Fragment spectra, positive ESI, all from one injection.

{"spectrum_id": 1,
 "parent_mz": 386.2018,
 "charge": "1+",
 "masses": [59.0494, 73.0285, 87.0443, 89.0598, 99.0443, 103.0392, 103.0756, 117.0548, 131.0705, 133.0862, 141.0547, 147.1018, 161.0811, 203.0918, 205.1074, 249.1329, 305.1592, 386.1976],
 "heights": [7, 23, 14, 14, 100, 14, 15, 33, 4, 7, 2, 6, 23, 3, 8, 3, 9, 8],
 "ann": ["C3H7O+", "C3H5O2+", "C4H7O2+", "C4H9O2+", "C5H7O2+", "C4H7O3+", "C5H11O2+", "C5H9O3+", "", "C6H13O3+", "", "C7H15O3+", "C7H13O4+", "", "C9H17O5+ loss of C6H15NO5", "", "C14H25O7+ loss of CH7NO3", ""]}
Ion C15H32NO10+, likely [M+NH4]+ of C15H28O10; structure open. Likely class: Carboxylic acids and derivatives. (p = 0.95). Observed at 710 s.

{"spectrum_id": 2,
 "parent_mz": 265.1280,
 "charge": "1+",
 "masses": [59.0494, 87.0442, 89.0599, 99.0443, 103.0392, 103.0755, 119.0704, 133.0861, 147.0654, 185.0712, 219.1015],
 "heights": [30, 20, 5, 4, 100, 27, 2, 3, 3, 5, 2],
 "ann": ["C3H7O+", "C4H7O2+ loss of C7H14O5", "C4H9O2+ loss of C7H12O5", "", "C4H7O3+ loss of C7H14O4", "C5H11O2+ loss of C6H10O5", "", "", "", "", ""]}
Composition C11H21O7+; not identified further. (p = 0.97). Observed at 643 s.
Chance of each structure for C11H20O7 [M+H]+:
- 1,3,6,9,12,15-hexaoxacycloheptadecan-4-one, O=C1COCCOCCOCCOCCOCO1 0.06
- 1,3,6,9,12,15-hexaoxacycloheptadecan-2-one, O=C1OCCOCCOCCOCCOCCO1 0.04
- not listed 0.90

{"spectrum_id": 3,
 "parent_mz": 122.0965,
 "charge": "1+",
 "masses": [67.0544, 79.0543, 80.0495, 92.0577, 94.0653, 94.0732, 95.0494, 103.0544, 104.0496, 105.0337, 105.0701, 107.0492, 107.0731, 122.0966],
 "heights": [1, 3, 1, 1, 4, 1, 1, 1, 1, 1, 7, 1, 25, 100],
 "ann": ["", "C6H7+ loss of C2H5N", "", "", "C6H8N+ loss of C2H4", "", "", "", "", "", "C8H9+ loss of NH3", "", "C7H9N+•", "precursor"]}
Ion C8H12N+, likely [M+H]+ of C8H11N; structure open. Likely class: Benzene and substituted derivatives. (p = 0.95). Observed at 665 s.
Chance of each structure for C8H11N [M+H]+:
- 2,5-Xylidine, Cc1ccc(C)c(N)c1 0.29
- 2,3-Xylidine, Cc1cccc(N)c1C 0.11
- 2,6-Xylidine, Cc1cccc(C)c1N 0.08
- 3,5-Xylidine, Cc1cc(C)cc(N)c1 0.06
- 2,4-Dimethylaniline, Cc1ccc(N)c(C)c1 0.05
- not listed 0.41

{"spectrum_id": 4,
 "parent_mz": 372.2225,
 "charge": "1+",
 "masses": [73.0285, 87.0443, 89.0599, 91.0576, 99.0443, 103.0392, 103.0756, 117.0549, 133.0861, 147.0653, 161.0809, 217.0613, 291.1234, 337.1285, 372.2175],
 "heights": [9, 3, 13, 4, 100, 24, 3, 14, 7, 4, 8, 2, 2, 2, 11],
 "ann": ["C3H5O2+", "", "C4H9O2+", "", "C5H7O2+", "C4H7O3+", "", "C5H9O3+", "C6H13O3+", "C6H11O4+", "C7H13O4+", "", "", "", ""]}
Ion C15H34NO9+, likely [M+NH4]+ of C15H30O9; structure open. Likely class: Carboxylic acids and derivatives. (p = 0.94). Observed at 707 s.
Chance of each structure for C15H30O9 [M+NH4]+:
- O=C(O)CCOCCOCCOCCOCCOCCOCCO 0.30
- O=C(CCOCCOCCOCCO)OCCOCCOCCO (in silico) 0.08
- not listed 0.62

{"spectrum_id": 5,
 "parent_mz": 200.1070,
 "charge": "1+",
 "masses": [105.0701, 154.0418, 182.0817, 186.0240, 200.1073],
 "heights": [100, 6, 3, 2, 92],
 "ann": ["C8H9+ loss of C5H5NO", "", "", "", "precursor"]}
Composition C13H14NO+; not identified further. (p = 0.99). Observed at 658 s.

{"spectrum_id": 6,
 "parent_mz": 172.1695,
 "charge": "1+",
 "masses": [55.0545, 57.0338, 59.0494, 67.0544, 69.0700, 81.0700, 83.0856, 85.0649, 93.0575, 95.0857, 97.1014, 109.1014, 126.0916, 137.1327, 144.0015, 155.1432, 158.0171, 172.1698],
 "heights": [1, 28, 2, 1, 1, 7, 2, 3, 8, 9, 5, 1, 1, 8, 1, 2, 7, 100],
 "ann": ["", "C3H5O+ loss of C7H17N", "C3H7O+ loss of C7H15N", "", "", "C6H9+ loss of C4H13NO", "C6H11+ loss of C4H11NO", "C5H9O+ loss of C5H13N", "", "C7H11+ loss of C3H11NO", "C7H13+ loss of C3H9NO", "C8H13+ loss of C2H9NO", "", "C10H17+ loss of H2O + NH3", "", "C10H19O+ loss of NH3", "", "precursor"]}
Composition C10H22NO+; not identified further. (p = 0.99). Observed at 716 s.

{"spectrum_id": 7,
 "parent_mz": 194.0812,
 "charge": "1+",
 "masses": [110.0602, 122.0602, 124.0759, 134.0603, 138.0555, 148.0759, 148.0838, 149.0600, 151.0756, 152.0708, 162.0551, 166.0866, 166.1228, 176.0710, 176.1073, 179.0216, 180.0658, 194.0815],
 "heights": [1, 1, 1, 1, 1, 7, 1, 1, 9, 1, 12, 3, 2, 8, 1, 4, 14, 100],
 "ann": ["C6H8NO+ loss of C4H4O2", "C7H8NO+ loss of C3H4O2", "C7H10NO+ loss of C3H2O2", "C8H8NO+ loss of C2H4O2", "C7H8NO2+ loss of C3H4O", "C9H10NO+ loss of CH2O2", "", "C9H9O2+ loss of CH3NO", "C9H11O2+ loss of HNCO", "C8H10NO2+ loss of C2H2O", "C9H8NO2+ loss of CH4O", "C9H12NO2+ loss of CO", "", "C10H10NO2+ loss of H2O", "", "", "C9H10NO3+ loss of CH2", "precursor"]}
Composition C10H12NO3+; not identified further. (p = 0.99). Observed at 682 s.

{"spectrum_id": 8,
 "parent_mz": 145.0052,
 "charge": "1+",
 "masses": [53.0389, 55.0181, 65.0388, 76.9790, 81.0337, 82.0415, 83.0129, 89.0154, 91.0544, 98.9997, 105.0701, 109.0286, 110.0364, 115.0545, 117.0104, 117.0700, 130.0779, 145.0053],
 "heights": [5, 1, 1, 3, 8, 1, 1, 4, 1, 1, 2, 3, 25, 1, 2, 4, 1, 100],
 "ann": ["C4H5+ loss of C2HClO2", "", "", "C2H2ClO+ loss of C4H4O", "C5H5O+ loss of CHClO", "", "", "C4H6Cl+ loss of C2O2", "", "", "", "C6H5O2+ loss of HCl", "C6H6O2+•", "", "C5H6ClO+ loss of CO", "", "", "precursor"]}
Composition C6H6ClO2+; not identified further. May be an in-source fragment. (p = 0.99). Observed at 719 s.

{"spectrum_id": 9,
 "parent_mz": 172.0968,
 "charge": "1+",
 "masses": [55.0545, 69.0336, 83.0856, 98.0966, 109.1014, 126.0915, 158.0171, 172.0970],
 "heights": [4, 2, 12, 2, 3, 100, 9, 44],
 "ann": ["", "", "C6H11+ loss of C2H3NO3", "", "", "C7H12NO+ loss of CH2O2", "", "precursor"]}
Ion C8H14NO3+, likely [M+H]+ of C8H13NO3; structure open. Likely class: Carboxylic acids and derivatives. (p = 0.90). Observed at 728 s.

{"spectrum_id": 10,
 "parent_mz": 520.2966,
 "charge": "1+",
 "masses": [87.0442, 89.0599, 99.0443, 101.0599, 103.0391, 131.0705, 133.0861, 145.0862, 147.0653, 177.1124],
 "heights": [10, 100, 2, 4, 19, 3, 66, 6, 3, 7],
 "ann": ["C4H7O2+", "C4H9O2+", "", "C5H9O2+", "C4H7O3+", "", "C6H13O3+", "C7H13O3+", "", "C8H17O4+"]}
Ion C21H46NO13+, likely [M+NH4]+ of C21H42O13; structure open. (p = 0.97). Observed at 723 s.

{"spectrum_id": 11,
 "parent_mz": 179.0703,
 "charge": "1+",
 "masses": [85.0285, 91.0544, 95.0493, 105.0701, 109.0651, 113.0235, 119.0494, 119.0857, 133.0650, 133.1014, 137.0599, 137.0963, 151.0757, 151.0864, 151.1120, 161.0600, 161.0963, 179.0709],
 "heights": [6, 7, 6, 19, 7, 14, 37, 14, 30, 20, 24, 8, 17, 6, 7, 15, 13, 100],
 "ann": ["C4H5O2+ loss of C6H6O", "C7H7+ loss of C3H4O3", "C6H7O+ loss of C4H4O2", "C8H9+ loss of C2H2O3", "C7H9O+ loss of C3H2O2", "C5H5O3+ loss of C5H6", "C8H7O+ loss of C2H4O2", "", "C9H9O+ loss of CH2O2", "", "C8H9O2+ loss of C2H2O", "", "C9H11O2+ loss of CO", "", "", "C10H9O2+ loss of H2O", "", "precursor"]}
Composition C10H11O3+; not identified further. (p = 1.00). Observed at 678 s.

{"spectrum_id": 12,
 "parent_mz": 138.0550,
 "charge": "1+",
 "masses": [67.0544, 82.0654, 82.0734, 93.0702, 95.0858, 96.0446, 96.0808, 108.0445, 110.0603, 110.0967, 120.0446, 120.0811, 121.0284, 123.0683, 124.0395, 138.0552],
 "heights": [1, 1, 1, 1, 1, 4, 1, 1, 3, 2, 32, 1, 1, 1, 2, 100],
 "ann": ["C5H7+ loss of C2HNO2", "C5H8N+ loss of C2O2", "", "", "", "C5H6NO+ loss of C2H2O", "", "", "C6H8NO+ loss of CO", "", "C7H6NO+ loss of H2O", "", "", "", "C6H6NO2+ loss of CH2", "precursor"]}
Composition C7H8NO2+; not identified further. (p = 1.00). Observed at 639 s.

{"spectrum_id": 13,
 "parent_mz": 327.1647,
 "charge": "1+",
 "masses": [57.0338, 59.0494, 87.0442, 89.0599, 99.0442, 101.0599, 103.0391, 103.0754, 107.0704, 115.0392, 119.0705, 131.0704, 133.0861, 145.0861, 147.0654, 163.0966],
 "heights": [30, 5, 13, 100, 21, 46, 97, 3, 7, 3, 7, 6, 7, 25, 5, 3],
 "ann": ["C3H5O+", "C3H7O+", "C4H7O2+", "C4H9O2+", "C5H7O2+", "C5H9O2+", "C4H7O3+", "", "C4H11O3+", "", "C5H11O3+", "C6H11O3+ loss of C7H16O6", "C6H13O3+ loss of C7H14O6", "C7H13O3+ loss of C6H14O6", "C6H11O4+ loss of C7H16O5", ""]}
Ion C13H27O9+, likely [M+H]+ of C13H26O9; structure open. (p = 0.98). Observed at 617 s.

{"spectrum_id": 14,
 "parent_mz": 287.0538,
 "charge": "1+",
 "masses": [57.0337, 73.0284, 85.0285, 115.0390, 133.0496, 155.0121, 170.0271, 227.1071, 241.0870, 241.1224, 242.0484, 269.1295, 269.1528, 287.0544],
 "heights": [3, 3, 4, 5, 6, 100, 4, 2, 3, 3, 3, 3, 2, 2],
 "ann": ["", "", "", "C5H7O3+ loss of C5H5ClN4O", "C5H9O4+ loss of C5H3ClN4", "C5H4ClN4+ loss of C5H8O4", "", "", "", "", "", "", "", "precursor"]}
Ion C10H12ClN4O4+, likely [M+H]+ of C10H11ClN4O4; structure open. (p = 0.77). Observed at 628 s.
Chance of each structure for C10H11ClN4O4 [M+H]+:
- 6-Chloropurine riboside, OCC1OC(n2cnc3c(Cl)ncnc32)C(O)C1O 0.14
- not listed 0.86

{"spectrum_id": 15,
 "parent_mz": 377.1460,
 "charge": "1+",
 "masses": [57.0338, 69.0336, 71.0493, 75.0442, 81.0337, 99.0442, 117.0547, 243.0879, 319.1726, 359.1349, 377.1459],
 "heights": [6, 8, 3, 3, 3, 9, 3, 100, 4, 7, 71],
 "ann": ["C3H5O+", "C4H5O+", "C4H7O+", "C3H7O2+", "C5H5O+", "C5H7O2+", "C5H9O3+", "", "", "C17H19N4O5+ loss of H2O", "precursor"]}
C17H20N4O6, seen as [M+H]+. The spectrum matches Riboflavin, O=c1nc2n(CC(O)C(O)C(O)CO)c3cc(C)c(C)cc3nc-2c(=O)[nH]1 (MSI level 2). Isomers are not excluded. (Organoheterocyclic compounds / Pteridines and derivatives). Observed at 724 s.

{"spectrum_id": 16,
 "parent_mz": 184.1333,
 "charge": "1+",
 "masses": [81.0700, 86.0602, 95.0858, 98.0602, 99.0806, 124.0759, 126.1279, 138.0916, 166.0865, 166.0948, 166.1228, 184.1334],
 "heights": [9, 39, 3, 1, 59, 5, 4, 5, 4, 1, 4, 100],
 "ann": ["C6H9+ loss of C4H9NO2", "C4H8NO+ loss of C6H10O", "C7H11+ loss of C3H7NO2", "", "C6H11O+ loss of C4H7NO", "C7H10NO+ loss of C3H8O", "C8H16N+ loss of C2H2O2", "C8H12NO+ loss of C2H6O", "", "", "C10H16NO+ loss of H2O", "precursor"]}
Composition C10H18NO2+; not identified further. (p = 1.00). Observed at 702 s.

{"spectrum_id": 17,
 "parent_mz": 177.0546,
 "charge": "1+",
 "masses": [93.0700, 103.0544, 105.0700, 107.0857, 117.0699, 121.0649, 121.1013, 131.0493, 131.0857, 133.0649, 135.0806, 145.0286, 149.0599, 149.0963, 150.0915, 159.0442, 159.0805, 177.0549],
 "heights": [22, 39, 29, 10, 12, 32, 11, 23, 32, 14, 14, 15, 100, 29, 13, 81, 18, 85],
 "ann": ["C7H9+ loss of C3O3", "C8H7+ loss of C2H2O3", "C8H9+ loss of C2O3", "", "", "C8H9O+ loss of C2O2", "", "C9H7O+ loss of CH2O2", "", "C9H9O+ loss of CO2", "", "C9H5O2+ loss of CH4O", "C9H9O2+ loss of CO", "", "", "C10H7O2+ loss of H2O", "", "precursor"]}
Composition C10H9O3+; not identified further. (p = 1.00). Observed at 660 s.

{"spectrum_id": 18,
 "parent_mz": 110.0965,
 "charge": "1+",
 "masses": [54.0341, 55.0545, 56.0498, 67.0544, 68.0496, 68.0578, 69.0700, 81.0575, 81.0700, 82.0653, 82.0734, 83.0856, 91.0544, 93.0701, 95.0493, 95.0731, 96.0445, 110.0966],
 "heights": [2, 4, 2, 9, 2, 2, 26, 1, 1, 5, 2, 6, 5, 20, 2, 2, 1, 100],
 "ann": ["C3H4N+ loss of C4H8", "C4H7+ loss of C3H5N", "C3H6N+ loss of C4H6", "C5H7+ loss of C2H5N", "C4H6N+ loss of C3H6", "", "C5H9+ loss of C2H3N", "", "C6H9+ loss of CH3N", "C5H8N+ loss of C2H4", "", "C6H11+ loss of HCN", "", "C7H9+ loss of NH3", "", "", "", "precursor"]}
Composition C7H12N+; not identified further. Likely class: Organonitrogen compounds. (p = 1.00). Observed at 672 s.

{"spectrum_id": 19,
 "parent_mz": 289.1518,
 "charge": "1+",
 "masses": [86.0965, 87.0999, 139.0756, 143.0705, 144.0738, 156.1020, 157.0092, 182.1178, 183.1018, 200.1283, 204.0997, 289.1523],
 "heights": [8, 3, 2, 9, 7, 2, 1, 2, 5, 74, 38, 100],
 "ann": ["C5H12N+", "", "", "C7H11O3+ loss of C7H11N2Na", "", "", "", "", "C10H15O3+ loss of C4H7N2Na", "C10H18NO3+ loss of C4H4NNa", "C10H15NNaO2+ loss of C4H7NO", "precursor"]}
Composition C14H22N2NaO3+; not identified further. This ion alone may not settle the call. (p = 0.97). Observed at 631 s.

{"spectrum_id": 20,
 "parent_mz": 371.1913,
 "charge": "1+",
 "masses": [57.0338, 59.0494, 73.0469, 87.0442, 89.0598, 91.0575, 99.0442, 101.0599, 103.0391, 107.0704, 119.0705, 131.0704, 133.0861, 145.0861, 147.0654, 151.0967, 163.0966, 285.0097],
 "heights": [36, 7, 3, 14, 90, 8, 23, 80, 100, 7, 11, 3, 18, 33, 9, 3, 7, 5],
 "ann": ["C3H5O+", "C3H7O+", "", "C4H7O2+", "C4H9O2+", "", "C5H7O2+", "C5H9O2+", "C4H7O3+", "C4H11O3+", "C5H11O3+", "", "C6H13O3+", "C7H13O3+", "C6H11O4+", "", "C7H15O4+", ""]}
Ion C15H31O10+, likely [M+H]+ of C15H30O10; structure open. (p = 0.98). Observed at 647 s.

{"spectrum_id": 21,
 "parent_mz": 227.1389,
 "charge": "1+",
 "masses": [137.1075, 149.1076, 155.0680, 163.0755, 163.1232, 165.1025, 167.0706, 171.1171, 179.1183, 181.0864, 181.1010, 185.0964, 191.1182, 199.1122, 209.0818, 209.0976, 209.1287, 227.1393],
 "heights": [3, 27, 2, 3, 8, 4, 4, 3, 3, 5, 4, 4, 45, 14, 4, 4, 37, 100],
 "ann": ["C8H13N2+ loss of C3H6O3", "C9H13N2+ loss of C2H6O3", "", "C10H11O2+ loss of CH8N2O", "C10H15N2+ loss of CH2O2 + H2O", "C9H13N2O+ loss of C2H6O2", "C9H11O3+ loss of C2H8N2", "", "C10H15N2O+ loss of CH4O2", "C10H13O3+ loss of CH6N2", "", "", "C11H15N2O+ loss of 2 H2O", "", "", "", "C11H17N2O2+ loss of H2O", "precursor"]}
Ion C11H19N2O3+, likely [M+H]+ of C11H18N2O3; structure open. Likely class: Diazines. (p = 0.93). Observed at 683 s.
Chance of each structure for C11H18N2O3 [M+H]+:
- Cc1nc(C)c(CC(O)C(O)CO)nc1C (in silico) 0.12
- not listed 0.88

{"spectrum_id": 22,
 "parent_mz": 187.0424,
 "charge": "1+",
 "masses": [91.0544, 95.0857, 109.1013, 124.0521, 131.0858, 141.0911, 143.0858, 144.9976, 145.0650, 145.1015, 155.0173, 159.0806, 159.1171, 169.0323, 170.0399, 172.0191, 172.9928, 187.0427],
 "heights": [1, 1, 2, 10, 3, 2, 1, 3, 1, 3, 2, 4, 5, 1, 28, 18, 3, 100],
 "ann": ["", "", "", "C7H8O2+•", "", "", "", "", "", "", "C7H7O2S+ loss of CH4O", "", "", "C8H9O2S+ loss of H2O", "C8H10O2S+•", "C7H8O3S+•", "", "precursor"]}
Ion C8H11O3S+, likely [M+H]+ of C8H10O3S; structure open. Likely class: Phenols. (p = 0.95). Observed at 732 s.
Chance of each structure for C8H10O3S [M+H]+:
- COc1cc([S+](C)[O-])ccc1O (in silico) 0.16
- not listed 0.84

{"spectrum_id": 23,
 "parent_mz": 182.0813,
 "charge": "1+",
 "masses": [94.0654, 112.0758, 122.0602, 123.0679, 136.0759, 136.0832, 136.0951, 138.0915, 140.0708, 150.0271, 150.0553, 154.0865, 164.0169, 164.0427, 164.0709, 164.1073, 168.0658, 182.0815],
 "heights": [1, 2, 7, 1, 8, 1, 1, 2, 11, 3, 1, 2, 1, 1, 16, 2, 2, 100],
 "ann": ["C6H8N+ loss of C3H4O3", "C6H10NO+ loss of C3H2O2", "C7H8NO+ loss of C2H4O2", "", "C8H10NO+ loss of CH2O2", "", "", "C8H12NO+ loss of CO2", "C7H10NO2+ loss of C2H2O", "", "C8H8NO2+ loss of CH4O", "C8H12NO2+ loss of CO", "", "", "C9H10NO2+ loss of H2O", "", "C8H10NO3+ loss of CH2", "precursor"]}
Composition C9H12NO3+; not identified further. (p = 1.00). Observed at 705 s.

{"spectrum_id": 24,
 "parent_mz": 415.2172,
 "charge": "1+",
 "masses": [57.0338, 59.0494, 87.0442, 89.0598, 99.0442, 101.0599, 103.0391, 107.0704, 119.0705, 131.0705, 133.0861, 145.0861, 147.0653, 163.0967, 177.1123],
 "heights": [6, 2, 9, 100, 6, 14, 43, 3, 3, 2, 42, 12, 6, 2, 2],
 "ann": ["C3H5O+", "", "C4H7O2+", "C4H9O2+", "C5H7O2+", "C5H9O2+", "C4H7O3+", "", "", "", "C6H13O3+", "C7H13O3+", "C6H11O4+", "", ""]}
Ion C17H35O11+, likely [M+H]+ of C17H34O11; structure open. Likely class: Glycerolipids. (p = 0.99). Observed at 681 s.

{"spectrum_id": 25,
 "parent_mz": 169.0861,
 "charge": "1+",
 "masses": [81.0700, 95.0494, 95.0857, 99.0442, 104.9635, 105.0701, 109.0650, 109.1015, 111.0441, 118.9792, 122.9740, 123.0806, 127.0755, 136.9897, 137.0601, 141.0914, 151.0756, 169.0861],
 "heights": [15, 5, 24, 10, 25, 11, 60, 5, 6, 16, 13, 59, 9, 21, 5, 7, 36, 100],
 "ann": ["C6H9+ loss of C3H4O3", "C6H7O+ loss of C3H6O2", "C7H11+ loss of C2H2O3", "C5H7O2+ loss of C4H6O", "", "C8H9+ loss of CH2O2 + H2O", "C7H9O+ loss of C2H4O2", "", "C6H7O2+ loss of C3H6O", "", "", "C8H11O+ loss of CH2O2", "C7H11O2+ loss of C2H2O", "", "C8H9O2+ loss of CH4O", "C8H13O2+ loss of CO", "C9H11O2+ loss of H2O", "precursor"]}
Composition C9H13O3+; not identified further. (p = 1.00). Observed at 713 s.
Chance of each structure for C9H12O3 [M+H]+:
- 3-methyl-2-(3-oxobutyl)-2H-furan-5-one, CC(=O)CCC1OC(=O)C=C1C 0.18
- Epoxyoxophorone, CC1(C)CC(=O)C2OC2(C)C1=O 0.04
- 2-(3-oxobutyl)cyclopentane-1,3-dione, CC(=O)CCC1C(=O)CCC1=O 0.03
- CC(=O)CCC1=C(C)COC1=O (in silico) 0.03
- not listed 0.72

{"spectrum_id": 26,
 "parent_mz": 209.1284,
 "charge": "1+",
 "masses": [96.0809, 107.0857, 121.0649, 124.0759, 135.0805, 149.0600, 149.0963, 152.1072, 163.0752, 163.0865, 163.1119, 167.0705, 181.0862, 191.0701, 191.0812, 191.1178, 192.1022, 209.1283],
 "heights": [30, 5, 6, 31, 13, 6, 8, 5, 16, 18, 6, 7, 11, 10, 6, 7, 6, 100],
 "ann": ["C6H10N+ loss of C5H7NO2", "C8H11+ loss of C3H6N2O2", "C8H9O+ loss of C3H8N2O", "C7H10NO+ loss of C4H7NO", "C9H11O+ loss of C2H6N2O", "C9H9O2+ loss of C2H8N2", "C10H13O+ loss of CH4N2O", "C9H14NO+ loss of C2H3NO", "C10H11O2+ loss of CH6N2", "C9H11N2O+ loss of C2H6O", "", "", "", "", "", "C11H15N2O+ loss of H2O", "C11H14NO2+ loss of NH3", "precursor"]}
Composition C11H17N2O2+; not identified further. (p = 0.98). Observed at 666 s.

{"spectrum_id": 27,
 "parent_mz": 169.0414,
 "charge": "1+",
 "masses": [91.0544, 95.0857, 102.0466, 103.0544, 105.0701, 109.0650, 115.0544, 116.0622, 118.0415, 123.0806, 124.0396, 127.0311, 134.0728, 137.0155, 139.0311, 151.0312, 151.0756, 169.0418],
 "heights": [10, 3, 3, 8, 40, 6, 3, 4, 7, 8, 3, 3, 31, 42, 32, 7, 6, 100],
 "ann": ["C7H7+ loss of C2H3ClO", "", "", "C8H7+ loss of CH3ClO", "C8H9+ loss of CHClO", "C7H9O+ loss of C2HCl", "C9H7+ loss of H3ClO", "", "", "", "", "C7H8Cl+ loss of C2H2O", "C9H10O+•", "C8H6Cl+ loss of CH4O", "C8H8Cl+ loss of CH2O", "C9H8Cl+ loss of H2O", "", "precursor"]}
Composition C9H10ClO+; not identified further. (p = 0.99). Observed at 686 s.
Chance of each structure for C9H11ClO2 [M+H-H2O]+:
- 1-(4-chlorophenyl)-2-methoxyethanol, COCC(O)c1ccc(Cl)cc1 0.10
- not listed 0.90

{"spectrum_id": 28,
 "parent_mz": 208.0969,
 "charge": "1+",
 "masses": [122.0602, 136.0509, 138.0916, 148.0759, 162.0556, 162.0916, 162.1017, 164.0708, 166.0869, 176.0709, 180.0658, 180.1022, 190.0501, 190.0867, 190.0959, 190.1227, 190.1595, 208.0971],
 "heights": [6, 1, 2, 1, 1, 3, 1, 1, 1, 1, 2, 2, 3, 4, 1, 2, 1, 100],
 "ann": ["C7H8NO+ loss of C4H6O2", "", "C8H12NO+ loss of C3H2O2", "C9H10NO+ loss of C2H4O2", "C9H8NO2+ loss of C2H6O", "C10H12NO+ loss of CH2O2", "", "C9H10NO2+ loss of C2H4O", "C9H12NO2+ loss of C2H2O", "C10H10NO2+ loss of CH4O", "C9H10NO3+ loss of C2H4", "C10H14NO2+ loss of CO", "", "C11H12NO2+ loss of H2O", "", "", "", "precursor"]}
Composition C11H14NO3+; not identified further. (p = 1.00). Observed at 646 s.

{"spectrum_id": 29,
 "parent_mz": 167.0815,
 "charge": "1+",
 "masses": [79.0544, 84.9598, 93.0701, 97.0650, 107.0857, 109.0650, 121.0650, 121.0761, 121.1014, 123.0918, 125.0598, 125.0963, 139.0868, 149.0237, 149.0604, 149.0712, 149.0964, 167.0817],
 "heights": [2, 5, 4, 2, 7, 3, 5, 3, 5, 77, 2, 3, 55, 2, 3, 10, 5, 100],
 "ann": ["", "", "C7H9+ loss of CH2N2O2", "", "", "", "", "", "", "C7H11N2+ loss of CO2", "", "", "C7H11N2O+ loss of CO", "", "", "C8H9N2O+ loss of H2O", "", "precursor"]}
Ion C8H11N2O2+, likely [M+H]+ of C8H10N2O2; structure open. Likely class: Diazines. (p = 0.97). Observed at 639 s.

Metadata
MS platform: Q Exactive HF
Sample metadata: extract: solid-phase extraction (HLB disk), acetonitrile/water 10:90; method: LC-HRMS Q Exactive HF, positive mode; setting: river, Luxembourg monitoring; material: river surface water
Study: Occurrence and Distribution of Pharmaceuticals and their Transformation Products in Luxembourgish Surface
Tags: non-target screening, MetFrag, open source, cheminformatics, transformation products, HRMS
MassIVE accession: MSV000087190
